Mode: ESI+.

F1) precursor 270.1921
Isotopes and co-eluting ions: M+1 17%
60.056:5 69.070:3 70.065:11[C4H8N+] 71.049:3 85.039:5[C3H5N2O+] 86.096:16[C5H12N+] 98.060:44[C5H8NO+] 110.060:6[C6H8NO+] 110.071:6[C5H8N3+] 113.107:10[C6H13N2+] 138.128:9[C9H16N+] 141.102:11[C7H13N2O+] 166.123:7[C10H16NO+] 183.149:49[C10H19N2O+] 210.160:3 211.144:100[C11H19N2O2+] 253.166:12[C12H21N4O2+] 270.192:44[precursor]
Assignment: C12H24N5O2+; most likely C12H23N5O2 as [M+H]+. No structure assigned. Likely class: Carboxylic acids and derivatives. Confidence 1.00. RT = 2.6 min Collision energy 50.
Candidates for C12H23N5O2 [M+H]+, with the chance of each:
cyclo(L-Leu-Arg), CC(C)CC1NC(=O)C(CCCNC(=N)N)NC1=O (0.44)
CCC(C)C1NC(=O)C(CCCNC(=N)N)NC1=O (in silico) (0.07)
other (0.49)

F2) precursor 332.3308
56.049:3 58.065:43[C3H8N+] 60.044:3 69.070:3 72.081:5[C4H10N+] 74.060:8 86.096:29[C5H12N+] 91.054:100[C7H7+] 101.071:3 128.107:3 173.128:10 187.144:14 240.268:28[C16H34N+] 332.331:47[precursor]
Assignment: [M]+ of C23H42N: Benzyl-dimethyl-tetradecylammonium, CCCCCCCCCCCCCC[N+](C)(C)Cc1ccccc1, or an isomer much like it. Likely class: Benzene and substituted derivatives. Confidence 0.92. RT = 3.1 min Collision energy 50.
Candidates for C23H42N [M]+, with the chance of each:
Benzyl-dimethyl-tetradecylammonium, CCCCCCCCCCCCCC[N+](C)(C)Cc1ccccc1 (0.92)
other (0.08)

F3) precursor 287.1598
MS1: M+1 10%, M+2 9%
56.049:53[C3H6N+] 57.070:8[C4H9+] 69.070:33[C5H9+] 70.065:36[C4H8N+] 71.068:6 82.065:21[C5H8N+] 84.044:18[C4H6NO+] 86.096:18[C5H12N+] 92.023:4 110.060:18[C6H8NO+] 112.112:100[C7H14N+] 128.071:14[C6H10NO2+] 156.066:7[C7H10NO3+] 158.118:5[C8H16NO2+] 174.076:17[C7H12NO4+] 191.997:4
Assignment: The ion is C13H23N2O5+. Likely class: Carboxylic acids and derivatives. Confidence 0.92. RT = 2.6 min Collision energy 50.

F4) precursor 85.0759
44.049:2[C2H6N+] 46.930:1 68.049:5[C4H6N+] 85.076:100[precursor]
Assignment: The ion is C4H9N2+. Confidence 0.99. RT = 3.0 min Collision energy 50.

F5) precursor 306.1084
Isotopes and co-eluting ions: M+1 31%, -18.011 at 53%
70.065:7[C4H8N+] 73.905:6 85.040:8[C3H5N2O+] 91.054:7[C7H7+] 128.049:15[C9H6N+] 132.044:20[C8H6NO+] 146.060:100[C9H8NO+] 156.044:9[C10H6NO+] 173.070:7[C10H9N2O+] 262.212:7
Assignment: C14H16N3O5+; most likely C14H15N3O5 as [M+H]+. No structure assigned. Confidence 0.94. RT = 2.9 min Collision energy 50.
Candidates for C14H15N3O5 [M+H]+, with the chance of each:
NC(=O)CC(NC(=O)CC1C(=O)Nc2ccccc21)C(=O)O (in silico) (0.08)
O=C(O)CNC(=O)CNC(=O)CC1C(=O)Nc2ccccc21 (in silico) (0.07)
other (0.85)

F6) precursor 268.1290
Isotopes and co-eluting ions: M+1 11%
57.070:31[C4H9+] 83.060:5[C4H7N2+] 85.065:4[C5H9O+] 93.045:4 95.060:7[C5H7N2+] 110.071:100[C5H8N3+] 112.087:2 136.062:7 156.077:28[C6H10N3O2+] 222.123:8[C11H16N3O2+] 268.130:5[precursor]
Assignment: C12H18N3O4+; most likely C12H17N3O4 as [M+H]+. No structure assigned. Likely class: Carboxylic acids and derivatives. Confidence 0.95. RT = 2.5 min Collision energy 50.

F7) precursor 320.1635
56.049:54[C3H6N+] 61.011:57[C2H5S+] 86.096:100[C5H12N+] 104.053:59[C4H10NS+] 172.115:51[C9H18NS+] 217.137:37[C10H21N2OS+]
Assignment: C13H26N3O4S+; most likely C13H25N3O4S as [M+H]+. No structure assigned. Confidence 0.99. RT = 3.1 min Collision energy 50.
Candidates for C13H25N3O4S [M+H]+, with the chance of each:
Met-Ile-Gly, CCC(C)C(NC(=O)C(N)CCSC)C(=O)NCC(=O)O (0.35)
Met-Leu-Gly, CSCCC(N)C(=O)NC(CC(C)C)C(=O)NCC(=O)O (0.08)
other (0.57)

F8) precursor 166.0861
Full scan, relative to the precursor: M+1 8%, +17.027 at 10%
83.060:4 93.044:2 93.070:3 95.060:4 103.054:13[C8H7+] 107.049:3 110.071:15 120.081:100[C8H10N+] 149.046:4
Assignment: The ion is C9H12NO2+. Likely class: Carboxylic acids and derivatives. Possibly formed in the source. Confidence 1.00. RT = 2.8 min Collision energy 50.

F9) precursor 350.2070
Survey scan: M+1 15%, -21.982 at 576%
72.081:7[C4H10N+] 74.060:3 86.096:6[C5H12N+] 120.081:100[C8H10N+] 173.128:7[C8H17N2O2+] 191.118:11[C11H15N2O+]
Assignment: C18H28N3O4+; most likely C18H27N3O4 as [M+H]+. No structure assigned. Confidence 0.99. RT = 3.0 min Collision energy 50.
Candidates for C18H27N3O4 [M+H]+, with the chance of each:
Ala-Phe-Leu, CC(C)CC(NC(=O)C(Cc1ccccc1)NC(=O)C(C)N)C(=O)O (0.11)
Ala-Phe-Ile, CCC(C)C(NC(=O)C(Cc1ccccc1)NC(=O)C(C)N)C(=O)O (0.06)
other (0.83)

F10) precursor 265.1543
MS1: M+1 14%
72.081:8[C4H10N+] 103.054:7[C8H7+] 120.081:100[C8H10N+]
Assignment: The ion is C14H21N2O3+. Likely class: Carboxylic acids and derivatives. Confidence 1.00. RT = 3.0 min Collision energy 50.

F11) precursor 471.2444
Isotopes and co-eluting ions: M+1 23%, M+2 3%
55.054:11[C4H7+] 56.049:2 69.070:3 70.065:9[C4H8N+] 72.081:100[C4H10N+] 84.044:25[C4H6NO+] 86.096:33[C5H12N+] 102.055:7[C4H8NO2+] 129.066:3 130.050:8[C5H8NO3+] 148.060:19[C5H10NO4+] 183.149:2 197.128:8[C10H17N2O2+] 247.128:3
Assignment: The ion is C21H35N4O8+. Confidence 0.90. RT = 2.9 min Collision energy 50.

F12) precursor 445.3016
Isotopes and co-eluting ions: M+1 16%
55.054:2 69.070:3 72.081:42[C4H10N+] 86.096:100[C5H12N+] 120.065:4 130.051:2 199.181:20[C11H23N2O+] 219.135:5[C9H19N2O4+] 227.174:8
Assignment: C21H41N4O6+; most likely C21H40N4O6 as [M+H]+. No structure assigned. Confidence 0.99. RT = 3.0 min Collision energy 50.

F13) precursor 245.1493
69.070:12[C5H9+] 86.096:100[C5H12N+]
Assignment: C11H21N2O4+; most likely C11H20N2O4 as [M+H]+. No structure assigned. Likely class: Carboxylic acids and derivatives. Confidence 0.97. RT = 2.7 min Collision energy 50.

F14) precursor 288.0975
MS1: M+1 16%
55.018:12[C3H3O+] 56.049:15[C3H6N+] 60.044:18[C2H6NO+] 70.065:18[C4H8N+] 72.081:15 84.081:11 86.097:13 97.040:18[C4H5N2O+] 128.049:25[C9H6N+] 132.044:76[C8H6NO+] 142.152:11 145.076:39[C9H9N2+] 146.060:100[C9H8NO+] 156.045:16[C10H6NO+] 173.072:34[C10H9N2O+] 185.069:11[C8H11NO4+•] 212.081:11[C12H10N3O+] 258.090:16
Assignment: C14H14N3O4+; most likely C14H13N3O4 as [M+H]+. No structure assigned. Confidence 0.76. RT = 2.9 min Collision energy 50.

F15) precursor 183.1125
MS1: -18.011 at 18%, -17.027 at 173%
43.018:4 44.050:2 45.034:2 55.054:7[C4H7+] 56.050:2 69.070:2 70.065:100[C4H8N+] 72.081:25[C4H10N+] 84.044:25[C4H6NO+] 86.096:8[C5H12N+] 87.044:6[C4H7O2+] 97.076:18[C5H9N2+] 138.091:10[C8H12NO+] 183.113:13[precursor]
Assignment: The ion is C9H15N2O2+. Confidence 0.97. RT = 2.7 min Collision energy 50.

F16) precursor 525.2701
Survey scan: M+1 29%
70.065:100[C4H8N+] 72.081:12[C4H10N+] 119.049:2 127.087:2 136.076:20[C8H10NO+] 235.144:2 263.139:18[C14H19N2O3+]
Assignment: The ion is C28H37N4O6+. Likely class: Carboxylic acids and derivatives. Confidence 0.97. RT = 3.0 min Collision energy 50.
Candidates, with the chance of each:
CC(C)C(NC(=O)C(N)Cc1ccc(O)cc1)C(=O)N1CCCC1C(=O)NC(Cc1ccccc1)C(=O)O as [M+H]+ (in silico) (0.08)
Prolylyphenylalanine, O=C(O)C(Cc1ccccc1)NC(=O)C1CCCN1 as [2M+H]+ (0.04)
other (0.88)

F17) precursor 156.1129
70.065:46[C4H8N+] 95.061:6[C5H7N2+] 110.071:23[C5H8N3+] 138.102:48[C7H12N3+] 156.113:100[precursor]
Assignment: C7H14N3O+; most likely C7H13N3O as [M+H]+. No structure assigned. Confidence 0.97. RT = 2.9 min Collision energy 50.

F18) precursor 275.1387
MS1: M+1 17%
70.065:100[C4H8N+] 132.081:4[C9H10N+]
Assignment: C15H19N2O3+; most likely C15H18N2O3 as [M+H]+. No structure assigned. Likely class: Carboxylic acids and derivatives. Confidence 0.99. RT = 2.5 min Collision energy 50.
Candidates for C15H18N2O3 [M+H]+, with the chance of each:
O=C(O)C1Cc2ccccc2CN1C(=O)C1CCCN1 (0.15)
other (0.85)

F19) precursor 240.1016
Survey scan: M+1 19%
105.033:1[C7H5O+] 115.054:1[C9H7+] 129.070:1[C10H9+] 141.069:1[C11H9+] 156.081:1[C11H10N+] 157.065:4[C11H9O+] 166.065:1[C12H8N+] 167.073:1[C12H9N+•] 168.081:1[C12H10N+] 184.075:1[C12H10NO+] 194.097:1[C14H12N+] 196.112:5[C14H14N+] 212.070:3[C13H10NO2+] 212.107:3[C14H14NO+] 230.081:1 240.102:100[precursor]
Assignment: The ion is C15H14NO2+. Confidence 0.99. RT = 2.9 min Collision energy 50.

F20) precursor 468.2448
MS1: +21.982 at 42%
70.065:100[C4H8N+] 72.081:4 84.044:6[C4H6NO+] 86.096:11[C5H12N+] 127.087:25[C6H11N2O+] 155.082:16[C7H11N2O2+] 187.107:20[C8H15N2O3+] 197.129:7[C10H17N2O2+] 265.017:3 306.356:4
Assignment: C21H34N5O7+; most likely C21H33N5O7 as [M+H]+. No structure assigned. Likely class: Polypeptides. Confidence 0.98. RT = 2.6 min Collision energy 50.

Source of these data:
Organism or sample type: Escherichia coli
Mass spectrometer: Thermo Orbitrap Exploris 240
Sample metadata: treatment: untreated growth control; strain: clinical isolate; material: culture supernatant; time: 2 h; sample source: E coli bacteria medium supernatant; timepoint: 2h
Dataset: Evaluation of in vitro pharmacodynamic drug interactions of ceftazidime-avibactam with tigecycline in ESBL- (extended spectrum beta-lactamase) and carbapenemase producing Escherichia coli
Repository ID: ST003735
